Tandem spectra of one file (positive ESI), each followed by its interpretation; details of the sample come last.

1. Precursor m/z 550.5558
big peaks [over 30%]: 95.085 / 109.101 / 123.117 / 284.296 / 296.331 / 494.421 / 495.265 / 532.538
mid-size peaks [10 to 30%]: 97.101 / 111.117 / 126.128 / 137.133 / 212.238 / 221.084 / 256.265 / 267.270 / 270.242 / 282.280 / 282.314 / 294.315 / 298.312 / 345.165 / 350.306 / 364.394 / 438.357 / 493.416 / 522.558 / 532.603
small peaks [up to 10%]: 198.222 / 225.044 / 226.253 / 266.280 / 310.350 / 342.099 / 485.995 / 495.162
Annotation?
The ion is C36H72NO2+. (p = 0.99). Retention time: 62.3 min.
Fragment ions: 95.085 C7H11+ | 97.101 C7H13+ | 109.101 C8H13+ | 111.117 C8H15+ | 123.117 C9H15+ | 126.128 C8H16N+ | 137.133 C10H17+ | 198.222 C13H28N+ | 226.253 C15H32N+ | 256.265 C16H34NO+ | 270.242 C16H32NO2+ | 282.280 C18H36NO+ | 284.296 C18H38NO+ | 294.315 C20H40N+ | 296.331 C20H42N+ | 364.394 C25H50N+

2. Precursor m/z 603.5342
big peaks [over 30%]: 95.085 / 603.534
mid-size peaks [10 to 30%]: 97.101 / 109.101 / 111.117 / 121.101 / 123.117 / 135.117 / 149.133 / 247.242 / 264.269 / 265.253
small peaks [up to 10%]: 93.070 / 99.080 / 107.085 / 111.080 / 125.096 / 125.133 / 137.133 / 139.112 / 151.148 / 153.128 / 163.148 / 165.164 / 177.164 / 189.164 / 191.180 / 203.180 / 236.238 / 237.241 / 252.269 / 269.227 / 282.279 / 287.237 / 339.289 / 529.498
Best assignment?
C39H71O4+; most likely C39H72O5 as [M+H-H2O]+. No structure assigned. (p = 0.95). Retention time: 62.3 min.
Fragment ions: 93.070 C7H9+ | 95.085 C7H11+ | 97.101 C7H13+ | 99.080 C6H11O+ | 107.085 C8H11+ | 109.101 C8H13+ | 111.080 C7H11O+ | 111.117 C8H15+ | 121.101 C9H13+ | 123.117 C9H15+ | 125.096 C8H13O+ | 125.133 C9H17+ | 135.117 C10H15+ | 137.133 C10H17+ | 139.112 C9H15O+ | 149.133 C11H17+ | 151.148 C11H19+ | 153.128 C10H17O+ | 163.148 C12H19+ | 165.164 C12H21+ | 177.164 C13H21+ | 189.164 C14H21+ | 191.180 C14H23+ | 203.180 C15H23+ | 247.242 C18H31+ | 265.253 C18H33O+ | 269.227 C20H29+ | 287.237 C20H31O+ | 339.289 C21H39O3+ | 529.498 C36H65O2+ (C3H6O2 lost) | 603.534 C39H71O4+ precursor

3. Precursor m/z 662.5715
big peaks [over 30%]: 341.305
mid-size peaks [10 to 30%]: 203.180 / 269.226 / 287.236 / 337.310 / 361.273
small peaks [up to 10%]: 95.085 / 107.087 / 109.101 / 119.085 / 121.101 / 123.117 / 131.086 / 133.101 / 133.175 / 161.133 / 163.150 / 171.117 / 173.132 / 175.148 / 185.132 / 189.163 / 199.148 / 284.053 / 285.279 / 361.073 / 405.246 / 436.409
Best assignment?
Level 3: C41H72O5 | [M+NH4]+ | DG 18:0_20:4 or isomer. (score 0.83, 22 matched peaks). Retention time: 62.4 min.
Fragment ions: 95.085 C7H11+ | 109.101 C8H13+ | 119.085 C9H11+ | 121.101 C9H13+ | 123.117 C9H15+ | 131.086 C10H11+ | 133.101 C10H13+ | 161.133 C12H17+ | 171.117 C13H15+ | 173.132 C13H17+ | 175.148 C13H19+ | 185.132 C14H17+ | 189.163 C14H21+ | 199.148 C15H19+ | 203.180 C15H23+ | 269.226 C20H29+ | 285.279 C18H37O2+ | 287.236 C20H31O+ | 341.305 C21H41O3+ | 361.273 C23H37O3+

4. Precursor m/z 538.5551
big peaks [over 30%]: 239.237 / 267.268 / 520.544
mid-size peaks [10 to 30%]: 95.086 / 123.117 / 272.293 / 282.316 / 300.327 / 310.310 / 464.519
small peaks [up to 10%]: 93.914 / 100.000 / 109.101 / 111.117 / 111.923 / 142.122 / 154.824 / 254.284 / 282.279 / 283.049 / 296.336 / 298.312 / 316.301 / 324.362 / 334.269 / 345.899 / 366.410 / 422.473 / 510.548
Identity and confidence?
C35H72NO2+; most likely C35H71NO2 as [M+H]+. No structure assigned. (p = 0.86). Retention time: 63.1 min.
Fragment ions: 95.086 C7H11+ | 109.101 C8H13+ | 111.117 C8H15+ | 123.117 C9H15+ | 142.122 C8H16NO+ | 239.237 C16H31O+ | 254.284 C17H36N+ | 267.268 C18H35O+ | 282.279 C18H36NO+ | 282.316 C19H40N+ | 300.327 C19H42NO+ | 310.310 C20H40NO+ | 324.362 C22H46N+ | 366.410 C25H52N+ | 422.473 C29H60N+ | 464.519 C32H66N+ (C3H6O2 lost) | 520.544 C35H70NO+ (H2O lost)
Candidates for C35H71NO2 [M+H]+, with the chance of each: 2-(heptadecylamino)octadec-4-ene-1,3-diol, CCCCCCCCCCCCCC=CC(O)C(CO)NCCCCCCCCCCCCCCCCC: 0.14 | none of these: 0.86

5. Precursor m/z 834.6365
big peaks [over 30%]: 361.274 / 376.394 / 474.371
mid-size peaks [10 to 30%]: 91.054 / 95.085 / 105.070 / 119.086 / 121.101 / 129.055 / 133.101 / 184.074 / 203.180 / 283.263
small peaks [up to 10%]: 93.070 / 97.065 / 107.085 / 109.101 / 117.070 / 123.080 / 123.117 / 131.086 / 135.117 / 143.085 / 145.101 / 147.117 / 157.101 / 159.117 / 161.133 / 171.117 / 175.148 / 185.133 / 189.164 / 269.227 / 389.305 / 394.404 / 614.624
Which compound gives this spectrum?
The ion is C49H89NO7P+. (p = 0.93). Retention time: 63.9 min.
Fragment ions: 91.054 C7H7+ | 93.070 C7H9+ | 95.085 C7H11+ | 105.070 C8H9+ | 107.085 C8H11+ | 109.101 C8H13+ | 117.070 C9H9+ | 119.086 C9H11+ | 121.101 C9H13+ | 129.055 C6H9O3+ | 131.086 C10H11+ | 133.101 C10H13+ | 135.117 C10H15+ | 145.101 C11H13+ | 147.117 C11H15+ | 157.101 C12H13+ | 161.133 C12H17+ | 171.117 C13H15+ | 184.074 C5H15NO4P+ | 185.133 C14H17+ | 203.180 C15H23+ | 269.227 C20H29+ | 283.263 C18H35O2+ | 361.274 C23H37O3+ | 376.394 C26H50N+ | 394.404 C26H52NO+ | 474.371 C26H53NO4P+ | 614.624 C42H80NO+

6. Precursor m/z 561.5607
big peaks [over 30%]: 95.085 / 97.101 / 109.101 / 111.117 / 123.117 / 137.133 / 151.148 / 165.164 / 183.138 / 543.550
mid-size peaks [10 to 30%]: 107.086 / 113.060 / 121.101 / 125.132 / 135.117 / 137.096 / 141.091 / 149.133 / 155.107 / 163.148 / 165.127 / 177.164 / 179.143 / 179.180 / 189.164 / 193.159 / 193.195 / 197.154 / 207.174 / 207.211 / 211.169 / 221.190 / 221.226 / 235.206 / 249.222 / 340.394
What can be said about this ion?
Tentative composition C38H73O2+. (p = 0.78). Retention time: 64.0 min.
Fragment ions: 95.085 C7H11+ | 97.101 C7H13+ | 107.086 C8H11+ | 109.101 C8H13+ | 111.117 C8H15+ | 113.060 C6H9O2+ | 121.101 C9H13+ | 123.117 C9H15+ | 125.132 C9H17+ | 135.117 C10H15+ | 137.096 C9H13O+ | 137.133 C10H17+ | 141.091 C8H13O2+ | 149.133 C11H17+ | 151.148 C11H19+ | 155.107 C9H15O2+ | 163.148 C12H19+ | 165.127 C11H17O+ | 165.164 C12H21+ | 177.164 C13H21+ | 179.143 C12H19O+ | 179.180 C13H23+ | 183.138 C11H19O2+ | 189.164 C14H21+ | 193.159 C13H21O+ | 193.195 C14H25+ | 197.154 C12H21O2+ | 207.174 C14H23O+ | 207.211 C15H27+ | 211.169 C13H23O2+ | 221.190 C15H25O+ | 221.226 C16H29+ | 235.206 C16H27O+ | 249.222 C17H29O+ | 543.550 C38H71O+ (H2O lost)

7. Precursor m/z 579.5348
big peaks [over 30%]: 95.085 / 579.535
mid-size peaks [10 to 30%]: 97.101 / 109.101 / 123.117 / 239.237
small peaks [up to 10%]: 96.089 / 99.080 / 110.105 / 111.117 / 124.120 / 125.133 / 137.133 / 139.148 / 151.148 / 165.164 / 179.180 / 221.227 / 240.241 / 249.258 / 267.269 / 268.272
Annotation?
The ion is C37H71O4+. (p = 1.00). Retention time: 64.1 min.
Fragment ions: 95.085 C7H11+ | 97.101 C7H13+ | 109.101 C8H13+ | 111.117 C8H15+ | 123.117 C9H15+ | 125.133 C9H17+ | 137.133 C10H17+ | 151.148 C11H19+ | 165.164 C12H21+ | 221.227 C16H29+ | 239.237 C16H31O+ | 249.258 C18H33+ | 267.269 C18H35O+ | 579.535 C37H71O4+ precursor

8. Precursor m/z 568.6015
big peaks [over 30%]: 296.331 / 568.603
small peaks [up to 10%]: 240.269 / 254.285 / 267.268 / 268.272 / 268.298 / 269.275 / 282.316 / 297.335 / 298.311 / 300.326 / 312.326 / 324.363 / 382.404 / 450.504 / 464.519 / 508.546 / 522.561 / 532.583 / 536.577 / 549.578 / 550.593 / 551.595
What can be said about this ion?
Level 4: C37H77NO2 | [M+H]+. Retention time: 64.1 min.
Fragment ions: 267.268 C18H35O+ | 296.331 C20H42N+ | 298.311 C19H40NO+ | 300.326 C19H42NO+ | 312.326 C20H42NO+ | 508.546 C34H70NO+ (C3H8O lost) | 522.561 C35H72NO+ (C2H6O lost) | 550.593 C37H76NO+ (H2O lost) | 568.603 C37H78NO2+ precursor

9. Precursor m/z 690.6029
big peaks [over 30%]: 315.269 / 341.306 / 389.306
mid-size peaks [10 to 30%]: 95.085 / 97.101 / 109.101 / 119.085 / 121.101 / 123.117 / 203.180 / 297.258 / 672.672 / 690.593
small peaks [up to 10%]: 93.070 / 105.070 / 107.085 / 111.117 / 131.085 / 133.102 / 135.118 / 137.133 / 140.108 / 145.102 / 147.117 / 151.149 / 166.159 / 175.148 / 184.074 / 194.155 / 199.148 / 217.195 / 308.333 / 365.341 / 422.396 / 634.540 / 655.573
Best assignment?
The ion is C43H80NO5+. (p = 1.00). Retention time: 64.1 min.
Fragment ions: 93.070 C7H9+ | 95.085 C7H11+ | 97.101 C7H13+ | 105.070 C8H9+ | 107.085 C8H11+ | 109.101 C8H13+ | 111.117 C8H15+ | 119.085 C9H11+ | 121.101 C9H13+ | 123.117 C9H15+ | 131.085 C10H11+ | 133.102 C10H13+ | 135.118 C10H15+ | 137.133 C10H17+ | 145.102 C11H13+ | 147.117 C11H15+ | 151.149 C11H19+ | 166.159 C11H20N+ | 175.148 C13H19+ | 199.148 C15H19+ | 203.180 C15H23+ | 217.195 C16H25+ | 297.258 C22H33+ | 315.269 C22H35O+ | 341.306 C21H41O3+ | 365.341 C24H45O2+ | 389.306 C25H41O3+ | 634.540 C39H72NO5+ (C4H8 lost)

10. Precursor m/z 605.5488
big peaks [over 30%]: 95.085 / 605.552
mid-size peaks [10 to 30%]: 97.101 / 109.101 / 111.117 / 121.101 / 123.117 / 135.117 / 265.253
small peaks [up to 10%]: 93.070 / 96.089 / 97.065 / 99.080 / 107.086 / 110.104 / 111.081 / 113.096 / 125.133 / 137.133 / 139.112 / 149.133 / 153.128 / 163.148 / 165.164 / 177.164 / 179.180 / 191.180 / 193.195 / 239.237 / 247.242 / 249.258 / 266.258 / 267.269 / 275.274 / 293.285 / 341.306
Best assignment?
C39H73O4+; most likely C39H74O5 as [M+H-H2O]+. No structure assigned. (p = 0.95). Retention time: 64.3 min.
Fragment ions: 93.070 C7H9+ | 95.085 C7H11+ | 97.101 C7H13+ | 107.086 C8H11+ | 109.101 C8H13+ | 111.117 C8H15+ | 121.101 C9H13+ | 123.117 C9H15+ | 125.133 C9H17+ | 135.117 C10H15+ | 137.133 C10H17+ | 139.112 C9H15O+ | 149.133 C11H17+ | 163.148 C12H19+ | 165.164 C12H21+ | 177.164 C13H21+ | 179.180 C13H23+ | 191.180 C14H23+ | 239.237 C16H31O+ | 247.242 C18H31+ | 249.258 C18H33+ | 265.253 C18H33O+ | 267.269 C18H35O+ | 293.285 C20H37O+ | 341.306 C21H41O3+ | 605.552 C39H73O4+ precursor

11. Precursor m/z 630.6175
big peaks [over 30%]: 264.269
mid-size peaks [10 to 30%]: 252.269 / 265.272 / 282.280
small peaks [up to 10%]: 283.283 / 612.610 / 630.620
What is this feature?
The ion is C42H80NO2+. (p = 1.00). Retention time: 64.5 min.
Fragment ions: 252.269 C17H34N+ | 264.269 C18H34N+ | 282.280 C18H36NO+ | 630.620 C42H80NO2+ precursor

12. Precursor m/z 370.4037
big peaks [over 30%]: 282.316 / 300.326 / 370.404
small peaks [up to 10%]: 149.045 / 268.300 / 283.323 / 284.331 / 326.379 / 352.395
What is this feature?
The ion is C24H52NO+. Class: Organonitrogen compounds. (p = 0.99). Retention time: 64.8 min.
Fragment ions: 282.316 C19H40N+ (C5H12O lost) | 284.331 C19H42N+ (C5H10O lost) | 300.326 C19H42NO+ (C5H10 lost) | 352.395 C24H50N+ (H2O lost) | 370.404 C24H52NO+ precursor

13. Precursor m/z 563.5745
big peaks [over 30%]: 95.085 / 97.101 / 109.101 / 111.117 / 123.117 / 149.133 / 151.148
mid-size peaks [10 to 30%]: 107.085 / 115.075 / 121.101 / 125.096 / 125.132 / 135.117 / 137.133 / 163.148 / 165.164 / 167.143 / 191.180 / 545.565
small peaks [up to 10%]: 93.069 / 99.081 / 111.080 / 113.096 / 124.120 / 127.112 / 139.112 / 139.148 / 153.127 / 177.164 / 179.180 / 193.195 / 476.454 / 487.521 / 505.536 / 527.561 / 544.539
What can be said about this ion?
C38H75O2+; most likely C38H74O2 as [M+H]+. No structure assigned. (p = 0.95). Retention time: 64.9 min.
Fragment ions: 95.085 C7H11+ | 97.101 C7H13+ | 107.085 C8H11+ | 109.101 C8H13+ | 111.117 C8H15+ | 115.075 C6H11O2+ | 121.101 C9H13+ | 123.117 C9H15+ | 125.096 C8H13O+ | 125.132 C9H17+ | 127.112 C8H15O+ | 135.117 C10H15+ | 137.133 C10H17+ | 139.112 C9H15O+ | 149.133 C11H17+ | 151.148 C11H19+ | 163.148 C12H19+ | 165.164 C12H21+ | 167.143 C11H19O+ | 177.164 C13H21+ | 191.180 C14H23+ | 545.565 C38H73O+ (H2O lost)

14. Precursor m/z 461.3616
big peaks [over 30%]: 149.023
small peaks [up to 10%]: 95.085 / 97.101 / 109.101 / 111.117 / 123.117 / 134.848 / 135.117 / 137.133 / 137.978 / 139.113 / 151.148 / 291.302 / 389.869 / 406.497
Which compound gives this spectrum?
The ion is C29H49O4+. (p = 0.98). Retention time: 65.5 min.
Fragment ions: 95.085 C7H11+ | 97.101 C7H13+ | 109.101 C8H13+ | 123.117 C9H15+ | 149.023 C8H5O3+

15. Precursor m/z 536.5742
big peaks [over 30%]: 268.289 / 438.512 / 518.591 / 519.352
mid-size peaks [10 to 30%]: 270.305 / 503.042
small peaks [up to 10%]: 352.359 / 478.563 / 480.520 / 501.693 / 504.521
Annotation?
Unassigned. Retention time: 65.7 min.

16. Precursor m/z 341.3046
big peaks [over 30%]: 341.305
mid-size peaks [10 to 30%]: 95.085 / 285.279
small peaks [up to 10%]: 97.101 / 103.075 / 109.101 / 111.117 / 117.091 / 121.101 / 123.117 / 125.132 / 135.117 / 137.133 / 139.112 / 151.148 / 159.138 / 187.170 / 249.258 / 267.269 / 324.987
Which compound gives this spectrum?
The ion is C21H41O3+. (p = 1.00). Retention time: 66.1 min.
Fragment ions: 95.085 C7H11+ | 97.101 C7H13+ | 103.075 C5H11O2+ | 109.101 C8H13+ | 111.117 C8H15+ | 117.091 C6H13O2+ | 121.101 C9H13+ | 123.117 C9H15+ | 125.132 C9H17+ | 135.117 C10H15+ | 137.133 C10H17+ | 139.112 C9H15O+ | 151.148 C11H19+ | 159.138 C9H19O2+ | 187.170 C11H23O2+ | 249.258 C18H33+ (C3H8O3 lost) | 267.269 C18H35O+ (C3H6O2 lost) | 285.279 C18H37O2+ (C3H4O lost) | 341.305 C21H41O3+ precursor

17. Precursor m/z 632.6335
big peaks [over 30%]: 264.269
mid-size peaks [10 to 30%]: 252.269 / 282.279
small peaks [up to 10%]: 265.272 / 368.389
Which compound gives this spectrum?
Level 3: Cer 18:1;O2/24:0 | C42H83NO3 | [M+H-H2O]+. Retention time: 66.5 min.
Fragment ions: 252.269 C17H34N+ | 264.269 C18H34N+ | 282.279 C18H36NO+

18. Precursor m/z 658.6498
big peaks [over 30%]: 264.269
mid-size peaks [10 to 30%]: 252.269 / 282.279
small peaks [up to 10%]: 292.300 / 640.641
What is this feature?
[M+H-H2O]+ of Cer 18:1;O2/26:1, C44H85NO3 (rule-based lipid annotation). Retention time: 66.5 min.
Fragment ions: 252.269 C17H34N+ | 264.269 C18H34N+ | 282.279 C18H36NO+ | 292.300 C20H38N+

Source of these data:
Species: Homo sapiens
Acquired on: LTQ Orbitrap Velos
This injection: method: lipidomics, positive mode, HSS T3 column, LTQ Orbitrap Velos; extract: MPLEx chloroform phase (lipids); treatment: icMERS-CoV infection; material: primary human microvascular endothelial cells; time: 36 h
Study: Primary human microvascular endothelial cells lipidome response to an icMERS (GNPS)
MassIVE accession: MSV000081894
